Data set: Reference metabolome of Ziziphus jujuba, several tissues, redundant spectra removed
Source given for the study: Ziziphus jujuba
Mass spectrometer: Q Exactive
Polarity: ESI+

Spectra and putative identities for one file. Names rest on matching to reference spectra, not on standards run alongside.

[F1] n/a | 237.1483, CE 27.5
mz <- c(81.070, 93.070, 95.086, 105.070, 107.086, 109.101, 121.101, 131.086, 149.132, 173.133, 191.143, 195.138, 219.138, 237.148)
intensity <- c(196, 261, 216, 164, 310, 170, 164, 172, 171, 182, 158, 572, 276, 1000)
ann <- c("C6H9+ loss of C8H12O3", "C7H9+ loss of C7H12O3", "C7H11+ loss of C7H10O3", "C8H9+ loss of C6H12O3", "C8H11+ loss of C6H10O3", "C8H13+ loss of C6H8O3", "C9H13+ loss of C5H8O3", "C10H11+ loss of C4H10O3", "C11H17+ loss of C3H4O3", "C13H17+ loss of CH2O2 + H2O", "C13H19O+ loss of CH2O2", "C12H19O2+ loss of C2H2O", "C14H19O2+ loss of H2O", "C14H21O3+ precursor")
What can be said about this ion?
Ion formula C14H21O3+; adduct and structure open. Confidence 0.99.

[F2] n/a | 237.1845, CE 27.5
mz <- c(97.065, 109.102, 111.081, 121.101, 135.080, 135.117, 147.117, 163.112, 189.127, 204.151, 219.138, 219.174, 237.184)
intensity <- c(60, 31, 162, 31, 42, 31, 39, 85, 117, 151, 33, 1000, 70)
ann <- c("C6H9O+ loss of C9H16O", NA, "C7H11O+ loss of C8H14O", NA, "C9H11O+ loss of C6H14O", NA, NA, "C11H15O+ loss of C4H10O", "C13H17O+ loss of C2H8O", "C14H20O+•", NA, "C15H23O+ loss of H2O", "C15H25O2+ precursor")
Annotation?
Ion formula C15H25O2+; adduct and structure open. Class: Prenol lipids. Confidence 1.00.

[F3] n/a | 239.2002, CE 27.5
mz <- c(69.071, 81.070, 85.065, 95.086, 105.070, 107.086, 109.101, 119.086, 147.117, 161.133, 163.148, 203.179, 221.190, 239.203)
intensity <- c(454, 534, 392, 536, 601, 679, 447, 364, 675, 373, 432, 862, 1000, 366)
ann <- c("C5H9+ loss of C10H18O2", "C6H9+ loss of C9H18O2", "C5H9O+ loss of C10H18O", "C7H11+ loss of C8H16O2", "C8H9+ loss of C7H18O2", "C8H11+ loss of C7H16O2", "C8H13+ loss of C7H14O2", "C9H11+ loss of C6H16O2", NA, "C12H17+ loss of C3H10O2", "C12H19+ loss of C3H8O2", "C15H23+ loss of 2 H2O", "C15H25O+ loss of H2O", "C15H27O2+ precursor")
Annotation?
C15H27O2+; most likely C15H26O2 as [M+H]+. No structure assigned. Class: Prenol lipids. Confidence 0.95.

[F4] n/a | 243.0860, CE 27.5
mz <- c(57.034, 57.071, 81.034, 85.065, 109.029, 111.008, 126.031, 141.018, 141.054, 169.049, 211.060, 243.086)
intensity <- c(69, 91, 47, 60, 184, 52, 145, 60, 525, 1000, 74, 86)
ann <- c("C3H5O+ loss of C8H10O5", "C4H9+ loss of C7H6O6", "C5H5O+ loss of C6H10O5", "C5H9O+ loss of C6H6O5", "C6H5O2+ loss of C5H10O4", "C5H3O3+ loss of C6H12O3", "C6H6O3+•", "C6H5O4+ loss of C5H10O2", "C7H9O3+ loss of C4H6O3", "C8H9O4+ loss of C3H6O2", "C10H11O5+ loss of CH4O", "C11H15O6+ precursor")
What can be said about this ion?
C11H15O6+; most likely C11H14O6 as [M+H]+. No structure assigned. Confidence 0.97.

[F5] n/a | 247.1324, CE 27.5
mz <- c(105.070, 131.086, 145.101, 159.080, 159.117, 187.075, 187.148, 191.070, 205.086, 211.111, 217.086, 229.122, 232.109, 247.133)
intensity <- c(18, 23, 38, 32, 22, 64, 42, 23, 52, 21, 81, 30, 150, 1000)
ann <- c("C8H9+ loss of C7H10O3", "C10H11+ loss of C5H8O3", "C11H13+ loss of C4H6O3", "C11H11O+ loss of C4H8O2", "C12H15+ loss of C3H4O3", "C12H11O2+ loss of C3H8O", NA, "C11H11O3+ loss of C4H8", "C12H13O3+ loss of C3H6", "C15H15O+ loss of 2 H2O", "C13H13O3+ loss of C2H6", "C15H17O2+ loss of H2O", "C14H16O3+•", "C15H19O3+ precursor")
Annotation?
Ion formula C15H19O3+; adduct and structure open. Confidence 1.00.

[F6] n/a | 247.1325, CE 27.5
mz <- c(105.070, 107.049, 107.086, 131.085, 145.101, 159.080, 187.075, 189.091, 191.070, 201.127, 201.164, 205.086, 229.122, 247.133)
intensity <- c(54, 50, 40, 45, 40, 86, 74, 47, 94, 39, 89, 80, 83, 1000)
ann <- c("C8H9+ loss of C7H10O3", "C7H7O+ loss of C8H12O2", "C8H11+ loss of C7H8O3", "C10H11+ loss of C5H8O3", "C11H13+ loss of C4H6O3", "C11H11O+ loss of C4H8O2", "C12H11O2+ loss of C3H8O", "C12H13O2+ loss of C3H6O", "C11H11O3+ loss of C4H8", "C14H17O+ loss of CH2O2", NA, "C12H13O3+ loss of C3H6", "C15H17O2+ loss of H2O", "C15H19O3+ precursor")
What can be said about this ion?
Ion formula C15H19O3+; adduct and structure open. Confidence 1.00.

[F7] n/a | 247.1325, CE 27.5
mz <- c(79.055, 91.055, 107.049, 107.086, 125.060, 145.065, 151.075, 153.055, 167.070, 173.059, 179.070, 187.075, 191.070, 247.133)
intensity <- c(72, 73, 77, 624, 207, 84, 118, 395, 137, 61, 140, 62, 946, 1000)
ann <- c("C6H7+ loss of C9H12O3", "C7H7+ loss of C8H12O3", "C7H7O+ loss of C8H12O2", "C8H11+ loss of C7H8O3", "C7H9O2+ loss of C8H10O", "C10H9O+ loss of C5H10O2", "C9H11O2+ loss of C6H8O", "C8H9O3+ loss of C7H10", "C9H11O3+ loss of C6H8", "C11H9O2+ loss of C4H10O", "C10H11O3+ loss of C5H8", "C12H11O2+ loss of C3H8O", "C11H11O3+ loss of C4H8", "C15H19O3+ precursor")
What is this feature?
Ion formula C15H19O3+; adduct and structure open. Confidence 0.99.

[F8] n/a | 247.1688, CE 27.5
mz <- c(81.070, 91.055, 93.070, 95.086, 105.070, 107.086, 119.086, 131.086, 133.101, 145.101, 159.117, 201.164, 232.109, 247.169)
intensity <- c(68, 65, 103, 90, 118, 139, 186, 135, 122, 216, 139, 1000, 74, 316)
ann <- c("C6H9+ loss of C10H14O2", "C7H7+ loss of C9H16O2", "C7H9+ loss of C9H14O2", "C7H11+ loss of C9H12O2", "C8H9+ loss of C8H14O2", "C8H11+ loss of C8H12O2", "C9H11+ loss of C7H12O2", "C10H11+ loss of C6H12O2", "C10H13+ loss of C6H10O2", "C11H13+ loss of C5H10O2", "C12H15+ loss of C4H8O2", "C15H21+ loss of CH2O2", NA, "C16H23O2+ precursor")
Identity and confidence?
C16H23O2+; most likely C16H22O2 as [M+H]+. No structure assigned. Confidence 0.77.

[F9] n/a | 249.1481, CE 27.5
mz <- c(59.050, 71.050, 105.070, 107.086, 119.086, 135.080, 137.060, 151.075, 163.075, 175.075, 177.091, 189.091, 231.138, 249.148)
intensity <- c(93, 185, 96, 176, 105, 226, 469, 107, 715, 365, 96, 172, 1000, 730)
ann <- c("C3H7O+ loss of C12H14O2", "C4H7O+ loss of C11H14O2", "C8H9+ loss of C7H12O3", "C8H11+ loss of C7H10O3", "C9H11+ loss of C6H10O3", "C9H11O+ loss of C6H10O2", "C8H9O2+ loss of C7H12O", "C9H11O2+ loss of C6H10O", "C10H11O2+ loss of C5H10O", "C11H11O2+ loss of C4H10O", "C11H13O2+ loss of C4H8O", "C12H13O2+ loss of C3H8O", "C15H19O2+ loss of H2O", "C15H21O3+ precursor")
What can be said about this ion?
Ion formula C15H21O3+; adduct and structure open. Confidence 1.00.

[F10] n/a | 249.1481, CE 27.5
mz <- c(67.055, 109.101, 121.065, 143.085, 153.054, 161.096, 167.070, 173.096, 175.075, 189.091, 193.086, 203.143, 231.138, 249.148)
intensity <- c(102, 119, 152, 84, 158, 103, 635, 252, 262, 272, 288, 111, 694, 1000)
ann <- c("C5H7+ loss of C10H14O3", "C8H13+ loss of C7H8O3", "C8H9O+ loss of C7H12O2", "C11H11+ loss of C4H10O3", "C8H9O3+ loss of C7H12", "C11H13O+ loss of C4H8O2", "C9H11O3+ loss of C6H10", "C12H13O+ loss of C3H8O2", "C11H11O2+ loss of C4H10O", "C12H13O2+ loss of C3H8O", "C11H13O3+ loss of C4H8", "C14H19O+ loss of CH2O2", "C15H19O2+ loss of H2O", "C15H21O3+ precursor")
Best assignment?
C15H21O3+; most likely C15H20O3 as [M+H]+. No structure assigned. Confidence 0.88.
Ranked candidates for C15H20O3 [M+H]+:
Perezone, CC(C)=CCCC(C)C1=C(O)C(=O)C(C)=CC1=O (0.16)
CC(C)=CCCC(C)C1=C(O)C(C)=CC(=O)C1=O (0.05)
CC1=CC(=O)C(C2(C)CCCC2(C)C)=C(O)C1=O (0.03)
none of these (0.76)

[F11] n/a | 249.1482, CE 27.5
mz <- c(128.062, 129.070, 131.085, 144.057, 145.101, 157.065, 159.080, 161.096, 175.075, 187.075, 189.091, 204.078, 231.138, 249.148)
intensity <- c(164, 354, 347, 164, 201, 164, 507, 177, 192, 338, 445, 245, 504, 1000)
ann <- c("C10H8+•", "C10H9+ loss of C5H12O3", "C10H11+ loss of C5H10O3", "C10H8O+•", "C11H13+ loss of C4H8O3", NA, "C11H11O+ loss of C4H10O2", "C11H13O+ loss of C4H8O2", "C11H11O2+ loss of C4H10O", "C12H11O2+ loss of C3H10O", "C12H13O2+ loss of C3H8O", NA, "C15H19O2+ loss of H2O", "C15H21O3+ precursor")
Annotation?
Ion formula C15H21O3+; adduct and structure open. Confidence 1.00.

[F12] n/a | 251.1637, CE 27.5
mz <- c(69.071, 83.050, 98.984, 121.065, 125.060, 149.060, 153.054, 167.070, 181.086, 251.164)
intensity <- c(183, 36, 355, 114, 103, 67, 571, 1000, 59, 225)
ann <- c("C5H9+ loss of C10H14O3", NA, NA, "C8H9O+ loss of C7H14O2", "C7H9O2+ loss of C8H14O", "C9H9O2+ loss of C6H14O", "C8H9O3+ loss of C7H14", "C9H11O3+ loss of C6H12", "C10H13O3+ loss of C5H10", "C15H23O3+ precursor")
What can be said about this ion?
C15H23O3+; most likely C15H22O3 as [M+H]+. No structure assigned. Confidence 0.99.

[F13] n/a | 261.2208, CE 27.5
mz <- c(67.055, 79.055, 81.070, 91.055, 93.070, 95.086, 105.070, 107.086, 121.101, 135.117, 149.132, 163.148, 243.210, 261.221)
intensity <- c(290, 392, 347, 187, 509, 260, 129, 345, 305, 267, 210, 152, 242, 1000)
ann <- c("C5H7+ loss of C13H22O", "C6H7+ loss of C12H22O", "C6H9+ loss of C12H20O", "C7H7+ loss of C11H22O", "C7H9+ loss of C11H20O", "C7H11+ loss of C11H18O", "C8H9+ loss of C10H20O", "C8H11+ loss of C10H18O", "C9H13+ loss of C9H16O", "C10H15+ loss of C8H14O", "C11H17+ loss of C7H12O", "C12H19+ loss of C6H10O", "C18H27+ loss of H2O", "C18H29O+ precursor")
Best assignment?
Ion formula C18H29O+; adduct and structure open. Confidence 1.00.

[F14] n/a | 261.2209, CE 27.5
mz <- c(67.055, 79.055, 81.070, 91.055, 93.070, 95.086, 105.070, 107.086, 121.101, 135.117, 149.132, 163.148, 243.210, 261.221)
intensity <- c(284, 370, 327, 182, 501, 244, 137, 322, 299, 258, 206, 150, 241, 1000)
ann <- c("C5H7+ loss of C13H22O", "C6H7+ loss of C12H22O", "C6H9+ loss of C12H20O", "C7H7+ loss of C11H22O", "C7H9+ loss of C11H20O", "C7H11+ loss of C11H18O", "C8H9+ loss of C10H20O", "C8H11+ loss of C10H18O", "C9H13+ loss of C9H16O", "C10H15+ loss of C8H14O", "C11H17+ loss of C7H12O", "C12H19+ loss of C6H10O", "C18H27+ loss of H2O", "C18H29O+ precursor")
What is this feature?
Ion formula C18H29O+; adduct and structure open. Confidence 1.00.

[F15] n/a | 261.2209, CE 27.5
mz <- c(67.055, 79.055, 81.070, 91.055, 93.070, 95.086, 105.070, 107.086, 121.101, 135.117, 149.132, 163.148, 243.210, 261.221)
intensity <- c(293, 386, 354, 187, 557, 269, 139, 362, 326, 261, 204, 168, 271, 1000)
ann <- c("C5H7+ loss of C13H22O", "C6H7+ loss of C12H22O", "C6H9+ loss of C12H20O", "C7H7+ loss of C11H22O", "C7H9+ loss of C11H20O", "C7H11+ loss of C11H18O", "C8H9+ loss of C10H20O", "C8H11+ loss of C10H18O", "C9H13+ loss of C9H16O", "C10H15+ loss of C8H14O", "C11H17+ loss of C7H12O", "C12H19+ loss of C6H10O", "C18H27+ loss of H2O", "C18H29O+ precursor")
What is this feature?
Ion formula C18H29O+; adduct and structure open. Confidence 1.00.

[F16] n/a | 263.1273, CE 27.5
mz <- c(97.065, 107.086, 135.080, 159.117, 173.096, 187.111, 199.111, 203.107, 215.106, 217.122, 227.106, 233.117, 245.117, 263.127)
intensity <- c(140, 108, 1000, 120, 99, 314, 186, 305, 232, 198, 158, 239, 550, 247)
ann <- c("C6H9O+ loss of C9H10O3", "C8H11+ loss of C7H8O4", "C9H11O+ loss of C6H8O3", "C12H15+ loss of C3H4O4", "C12H13O+ loss of C3H6O3", "C13H15O+ loss of C2H4O3", "C14H15O+ loss of CH2O2 + H2O", "C13H15O2+ loss of C2H4O2", "C14H15O2+ loss of CH4O2", "C14H17O2+ loss of CH2O2", "C15H15O2+ loss of 2 H2O", "C14H17O3+ loss of CH2O", "C15H17O3+ loss of H2O", "C15H19O4+ precursor")
What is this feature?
Ion formula C15H19O4+; adduct and structure open. Confidence 1.00.

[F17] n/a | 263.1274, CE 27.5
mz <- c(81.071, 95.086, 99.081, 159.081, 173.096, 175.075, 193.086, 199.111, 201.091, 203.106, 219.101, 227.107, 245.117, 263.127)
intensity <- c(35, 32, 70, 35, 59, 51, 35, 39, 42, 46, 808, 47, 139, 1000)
ann <- c("C6H9+ loss of C9H10O4", NA, "C6H11O+ loss of C9H8O3", "C11H11O+ loss of C4H8O3", "C12H13O+ loss of C3H6O3", "C11H11O2+ loss of C4H8O2", "C11H13O3+ loss of C4H6O", "C14H15O+ loss of CH2O2 + H2O", "C13H13O2+ loss of C2H6O2", "C13H15O2+ loss of C2H4O2", "C13H15O3+ loss of C2H4O", "C15H15O2+ loss of 2 H2O", "C15H17O3+ loss of H2O", "C15H19O4+ precursor")
Which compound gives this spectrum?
Ion formula C15H19O4+; adduct and structure open. Confidence 0.99.

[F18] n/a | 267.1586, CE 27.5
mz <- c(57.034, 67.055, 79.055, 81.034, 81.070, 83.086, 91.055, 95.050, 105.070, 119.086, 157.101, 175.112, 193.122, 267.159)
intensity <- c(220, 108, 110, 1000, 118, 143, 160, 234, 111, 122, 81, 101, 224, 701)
ann <- c("C3H5O+", "C5H7+", "C6H7+ loss of C9H16O4", "C5H5O+ loss of C10H18O3", "C6H9+ loss of C9H14O4", "C6H11+ loss of C9H12O4", "C7H7+ loss of C8H16O4", "C6H7O+ loss of C9H16O3", "C8H9+ loss of C7H14O4", "C9H11+ loss of C6H12O4", "C12H13+ loss of C3H10O4", "C12H15O+ loss of C3H8O3", "C12H17O2+ loss of C3H6O2", "C15H23O4+ precursor")
Best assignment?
Ion formula C15H23O4+; adduct and structure open. Confidence 0.99.

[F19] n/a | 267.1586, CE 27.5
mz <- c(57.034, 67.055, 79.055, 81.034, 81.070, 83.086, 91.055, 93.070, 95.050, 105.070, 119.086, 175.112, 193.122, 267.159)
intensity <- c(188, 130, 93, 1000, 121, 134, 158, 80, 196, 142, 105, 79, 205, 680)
ann <- c("C3H5O+", "C5H7+", "C6H7+ loss of C9H16O4", "C5H5O+ loss of C10H18O3", "C6H9+ loss of C9H14O4", "C6H11+ loss of C9H12O4", "C7H7+ loss of C8H16O4", "C7H9+ loss of C8H14O4", "C6H7O+ loss of C9H16O3", "C8H9+ loss of C7H14O4", "C9H11+ loss of C6H12O4", "C12H15O+ loss of C3H8O3", "C12H17O2+ loss of C3H6O2", "C15H23O4+ precursor")
Identity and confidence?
Ion formula C15H23O4+; adduct and structure open. Confidence 0.99.

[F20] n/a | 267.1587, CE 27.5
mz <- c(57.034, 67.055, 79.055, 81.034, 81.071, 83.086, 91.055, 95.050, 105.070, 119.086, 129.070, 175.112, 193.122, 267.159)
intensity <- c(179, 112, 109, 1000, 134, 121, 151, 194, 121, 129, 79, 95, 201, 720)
ann <- c("C3H5O+", "C5H7+", "C6H7+ loss of C9H16O4", "C5H5O+ loss of C10H18O3", "C6H9+ loss of C9H14O4", "C6H11+ loss of C9H12O4", "C7H7+ loss of C8H16O4", "C6H7O+ loss of C9H16O3", "C8H9+ loss of C7H14O4", "C9H11+ loss of C6H12O4", "C10H9+ loss of C5H14O4", "C12H15O+ loss of C3H8O3", "C12H17O2+ loss of C3H6O2", "C15H23O4+ precursor")
Annotation?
Ion formula C15H23O4+; adduct and structure open. Confidence 0.99.

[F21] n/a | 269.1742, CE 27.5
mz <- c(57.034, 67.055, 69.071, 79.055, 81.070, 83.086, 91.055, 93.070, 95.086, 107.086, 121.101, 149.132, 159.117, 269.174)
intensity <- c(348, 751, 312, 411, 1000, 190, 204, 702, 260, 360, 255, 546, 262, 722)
ann <- c("C3H5O+", "C5H7+", "C5H9+", "C6H7+ loss of C9H18O4", "C6H9+ loss of C9H16O4", "C6H11+ loss of C9H14O4", "C7H7+ loss of C8H18O4", "C7H9+ loss of C8H16O4", "C7H11+ loss of C8H14O4", "C8H11+ loss of C7H14O4", "C9H13+ loss of C6H12O4", "C11H17+ loss of C4H8O4", "C12H15+ loss of C3H10O4", "C15H25O4+ precursor")
Annotation?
Ion formula C15H25O4+; adduct and structure open. Confidence 1.00.

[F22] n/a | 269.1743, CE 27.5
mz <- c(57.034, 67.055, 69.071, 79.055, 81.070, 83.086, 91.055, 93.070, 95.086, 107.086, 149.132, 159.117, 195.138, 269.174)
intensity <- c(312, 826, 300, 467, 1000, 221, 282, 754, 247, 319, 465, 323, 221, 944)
ann <- c("C3H5O+", "C5H7+", "C5H9+", "C6H7+ loss of C9H18O4", "C6H9+ loss of C9H16O4", "C6H11+ loss of C9H14O4", "C7H7+ loss of C8H18O4", "C7H9+ loss of C8H16O4", "C7H11+ loss of C8H14O4", "C8H11+ loss of C7H14O4", "C11H17+ loss of C4H8O4", "C12H15+ loss of C3H10O4", "C12H19O2+ loss of C3H6O2", "C15H25O4+ precursor")
What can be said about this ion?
Ion formula C15H25O4+; adduct and structure open. Confidence 1.00.

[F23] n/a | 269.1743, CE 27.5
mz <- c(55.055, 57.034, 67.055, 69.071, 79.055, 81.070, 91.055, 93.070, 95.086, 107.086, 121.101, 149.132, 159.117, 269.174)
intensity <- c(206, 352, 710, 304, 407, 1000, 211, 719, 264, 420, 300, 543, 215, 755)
ann <- c("C4H7+", "C3H5O+", "C5H7+", "C5H9+", "C6H7+ loss of C9H18O4", "C6H9+ loss of C9H16O4", "C7H7+ loss of C8H18O4", "C7H9+ loss of C8H16O4", "C7H11+ loss of C8H14O4", "C8H11+ loss of C7H14O4", "C9H13+ loss of C6H12O4", "C11H17+ loss of C4H8O4", "C12H15+ loss of C3H10O4", "C15H25O4+ precursor")
Annotation?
Ion formula C15H25O4+; adduct and structure open. Confidence 1.00.

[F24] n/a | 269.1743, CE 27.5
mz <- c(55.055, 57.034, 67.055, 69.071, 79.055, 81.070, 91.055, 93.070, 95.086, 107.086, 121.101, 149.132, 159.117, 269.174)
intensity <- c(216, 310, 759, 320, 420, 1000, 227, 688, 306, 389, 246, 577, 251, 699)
ann <- c("C4H7+", "C3H5O+", "C5H7+", "C5H9+", "C6H7+ loss of C9H18O4", "C6H9+ loss of C9H16O4", "C7H7+ loss of C8H18O4", "C7H9+ loss of C8H16O4", "C7H11+ loss of C8H14O4", "C8H11+ loss of C7H14O4", "C9H13+ loss of C6H12O4", "C11H17+ loss of C4H8O4", "C12H15+ loss of C3H10O4", "C15H25O4+ precursor")
What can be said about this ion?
Ion formula C15H25O4+; adduct and structure open. Confidence 1.00.

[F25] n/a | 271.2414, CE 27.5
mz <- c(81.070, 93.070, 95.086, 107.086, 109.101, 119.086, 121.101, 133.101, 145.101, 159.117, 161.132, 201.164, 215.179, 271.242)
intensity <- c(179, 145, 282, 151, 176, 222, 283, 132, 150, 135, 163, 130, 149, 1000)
ann <- c("C6H9+ loss of C14H22", "C7H9+ loss of C13H22", "C7H11+ loss of C13H20", "C8H11+ loss of C12H20", "C8H13+ loss of C12H18", "C9H11+ loss of C11H20", "C9H13+ loss of C11H18", "C10H13+ loss of C10H18", "C11H13+ loss of C9H18", "C12H15+ loss of C8H16", "C12H17+ loss of C8H14", "C15H21+ loss of C5H10", "C16H23+ loss of C4H8", "C20H31+ precursor")
Best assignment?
Ion formula C20H31+; adduct and structure open. Confidence 1.00.

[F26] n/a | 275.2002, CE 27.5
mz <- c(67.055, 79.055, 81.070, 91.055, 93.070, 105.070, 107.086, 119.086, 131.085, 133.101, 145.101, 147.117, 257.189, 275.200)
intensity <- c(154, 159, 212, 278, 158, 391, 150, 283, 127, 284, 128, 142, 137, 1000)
ann <- c("C5H7+", "C6H7+ loss of C12H20O2", "C6H9+ loss of C12H18O2", "C7H7+ loss of C11H20O2", "C7H9+ loss of C11H18O2", "C8H9+ loss of C10H18O2", "C8H11+ loss of C10H16O2", "C9H11+ loss of C9H16O2", "C10H11+ loss of C8H16O2", "C10H13+ loss of C8H14O2", "C11H13+ loss of C7H14O2", "C11H15+ loss of C7H12O2", "C18H25O+ loss of H2O", "C18H27O2+ precursor")
What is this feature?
Ion formula C18H27O2+; adduct and structure open. Class: Fatty Acyls. Confidence 1.00.

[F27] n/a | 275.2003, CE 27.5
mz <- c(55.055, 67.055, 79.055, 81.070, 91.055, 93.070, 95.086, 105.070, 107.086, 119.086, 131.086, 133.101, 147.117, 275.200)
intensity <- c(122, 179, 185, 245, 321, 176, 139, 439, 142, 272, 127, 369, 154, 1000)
ann <- c("C4H7+", "C5H7+", "C6H7+ loss of C12H20O2", "C6H9+ loss of C12H18O2", "C7H7+ loss of C11H20O2", "C7H9+ loss of C11H18O2", "C7H11+ loss of C11H16O2", "C8H9+ loss of C10H18O2", "C8H11+ loss of C10H16O2", "C9H11+ loss of C9H16O2", "C10H11+ loss of C8H16O2", "C10H13+ loss of C8H14O2", "C11H15+ loss of C7H12O2", "C18H27O2+ precursor")
Which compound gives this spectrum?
Ion formula C18H27O2+; adduct and structure open. Confidence 1.00.

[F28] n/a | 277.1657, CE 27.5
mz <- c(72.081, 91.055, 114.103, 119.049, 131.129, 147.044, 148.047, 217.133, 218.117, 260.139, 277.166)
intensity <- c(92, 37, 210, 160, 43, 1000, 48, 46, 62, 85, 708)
ann <- c("C4H10N+", "C7H7+ benzyl/tropylium", "C5H12N3+ from *CCCCN=C(N)N", "C8H7O+ from *C=Cc1ccc(O)cc1", "C5H15N4+ from *NCCCCN=C(N)N", "C9H7O2+ coumaroyl acylium", NA, "C13H17N2O+ loss of CH4N2O", "C13H16NO2+ from *CCCCNC(=O)C=Cc1ccc(O)cc1", "C14H18N3O2+ loss of NH3", "C14H21N4O2+ precursor")
What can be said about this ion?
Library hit: Coumaroyl agmatine; C14H20N4O2; [M+H]+; NC(N)=NCCCCNC(=O)C=Cc1ccc(O)cc1.

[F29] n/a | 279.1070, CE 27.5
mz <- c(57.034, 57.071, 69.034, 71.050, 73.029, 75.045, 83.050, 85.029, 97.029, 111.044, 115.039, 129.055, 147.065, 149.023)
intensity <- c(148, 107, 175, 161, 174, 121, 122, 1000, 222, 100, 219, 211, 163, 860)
ann <- c("C3H5O+", "C4H9+", "C4H5O+", "C4H7O+", "C3H5O2+", "C3H7O2+", "C5H7O+ loss of C6H12O7", "C4H5O2+ loss of C7H14O6", "C5H5O2+ loss of C6H14O6", "C6H7O2+ loss of C5H12O6", "C5H7O3+ loss of C6H12O5", "C6H9O3+ loss of C5H10O5", "C6H11O4+ loss of C5H8O4", "C8H5O3+ loss of C3H14O5")
What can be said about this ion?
Ion formula C11H19O8+; adduct and structure open. Class: Organooxygen compounds. Confidence 0.99.
Ranked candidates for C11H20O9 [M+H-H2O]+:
CC1OC(OC2C(O)OCC(O)C2O)C(O)C(O)C1O (0.11)
none of these (0.89)

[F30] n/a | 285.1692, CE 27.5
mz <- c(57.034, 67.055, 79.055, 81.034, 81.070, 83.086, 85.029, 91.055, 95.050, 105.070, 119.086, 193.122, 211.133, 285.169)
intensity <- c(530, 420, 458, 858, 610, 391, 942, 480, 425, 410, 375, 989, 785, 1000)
ann <- c("C3H5O+", "C5H7+", "C6H7+", "C5H5O+", "C6H9+", "C6H11+", "C4H5O2+", "C7H7+ loss of C8H18O5", "C6H7O+ loss of C9H18O4", "C8H9+ loss of C7H16O5", "C9H11+ loss of C6H14O5", "C12H17O2+ loss of C3H8O3", "C12H19O3+ loss of C3H6O2", "C15H25O5+ precursor")
Which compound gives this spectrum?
C15H25O5+; most likely C15H24O5 as [M+H]+. No structure assigned. Class: Fatty Acyls. Confidence 0.73.
Ranked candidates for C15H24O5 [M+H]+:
O=C(CCCCCCCc1ccco1)OCC(O)CO (in silico) (0.11)
CCC=CCC1C(=O)CCC1CC(=O)OCC(O)CO (0.10)
none of these (0.79)

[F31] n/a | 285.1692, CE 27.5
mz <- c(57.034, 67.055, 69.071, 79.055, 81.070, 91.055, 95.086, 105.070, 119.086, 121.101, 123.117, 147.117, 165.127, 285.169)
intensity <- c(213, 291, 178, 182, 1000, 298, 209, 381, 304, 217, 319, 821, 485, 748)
ann <- c("C3H5O+", "C5H7+", "C5H9+", "C6H7+", "C6H9+", "C7H7+ loss of C8H18O5", "C7H11+ loss of C8H14O5", "C8H9+ loss of C7H16O5", "C9H11+ loss of C6H14O5", "C9H13+ loss of C6H12O5", "C9H15+ loss of C6H10O5", "C11H15+ loss of C4H10O5", "C11H17O+ loss of C4H8O4", "C15H25O5+ precursor")
Which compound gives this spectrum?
Ion formula C15H25O5+; adduct and structure open. Confidence 0.99.

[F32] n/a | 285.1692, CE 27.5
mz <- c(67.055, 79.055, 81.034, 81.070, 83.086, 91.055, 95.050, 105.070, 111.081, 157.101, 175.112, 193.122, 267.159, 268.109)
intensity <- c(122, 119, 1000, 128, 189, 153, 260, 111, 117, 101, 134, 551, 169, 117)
ann <- c("C5H7+", "C6H7+", "C5H5O+", "C6H9+", "C6H11+", "C7H7+ loss of C8H18O5", "C6H7O+ loss of C9H18O4", "C8H9+ loss of C7H16O5", "C7H11O+ loss of C8H14O4", "C12H13+ loss of C3H12O5", "C12H15O+ loss of C3H10O4", "C12H17O2+ loss of C3H8O3", "C15H23O4+ loss of H2O", NA)
Identity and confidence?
C15H25O5+; most likely C15H24O5 as [M+H]+. No structure assigned. Confidence 0.71.
Ranked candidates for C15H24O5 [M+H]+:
O=C(CCCCCCCc1ccco1)OCC(O)CO (in silico) (0.11)
CCC=CCC1C(=O)CCC1CC(=O)OCC(O)CO (0.10)
none of these (0.79)

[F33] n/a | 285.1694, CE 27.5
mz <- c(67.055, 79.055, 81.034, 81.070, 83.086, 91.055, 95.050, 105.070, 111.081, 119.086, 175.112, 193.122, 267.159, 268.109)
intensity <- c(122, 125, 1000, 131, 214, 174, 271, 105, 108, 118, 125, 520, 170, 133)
ann <- c("C5H7+", "C6H7+", "C5H5O+", "C6H9+", "C6H11+", "C7H7+ loss of C8H18O5", "C6H7O+ loss of C9H18O4", "C8H9+ loss of C7H16O5", "C7H11O+ loss of C8H14O4", "C9H11+ loss of C6H14O5", "C12H15O+ loss of C3H10O4", "C12H17O2+ loss of C3H8O3", "C15H23O4+ loss of H2O", NA)
Which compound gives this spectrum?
C15H25O5+; most likely C15H24O5 as [M+H]+. No structure assigned. Confidence 0.71.
Ranked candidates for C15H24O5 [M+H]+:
O=C(CCCCCCCc1ccco1)OCC(O)CO (in silico) (0.11)
CCC=CCC1C(=O)CCC1CC(=O)OCC(O)CO (0.10)
none of these (0.79)
